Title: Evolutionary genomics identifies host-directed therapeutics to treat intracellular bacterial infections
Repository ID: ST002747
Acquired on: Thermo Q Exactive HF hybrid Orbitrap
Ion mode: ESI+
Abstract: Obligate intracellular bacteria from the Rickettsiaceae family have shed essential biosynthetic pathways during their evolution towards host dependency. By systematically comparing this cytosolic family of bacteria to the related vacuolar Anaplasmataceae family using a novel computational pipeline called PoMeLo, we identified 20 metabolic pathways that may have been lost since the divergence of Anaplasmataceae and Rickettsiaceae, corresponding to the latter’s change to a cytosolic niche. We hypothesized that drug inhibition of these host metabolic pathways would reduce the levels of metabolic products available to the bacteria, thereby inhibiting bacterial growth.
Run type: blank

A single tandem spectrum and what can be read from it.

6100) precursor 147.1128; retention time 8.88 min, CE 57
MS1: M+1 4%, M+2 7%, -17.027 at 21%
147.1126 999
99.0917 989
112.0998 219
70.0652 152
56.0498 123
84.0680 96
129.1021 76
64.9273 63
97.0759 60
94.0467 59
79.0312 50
The ion is C6H15N2O2+. Class: Diazinanes.
Assigned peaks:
56.0498 C3H6N+ loss of C3H9NO2
70.0652 C4H8N+ loss of C2H7NO2
97.0759 C5H9N2+ loss of CH6O2
99.0917 C5H11N2+ loss of CH4O2
129.1021 C6H13N2O+ loss of H2O
147.1126 precursor
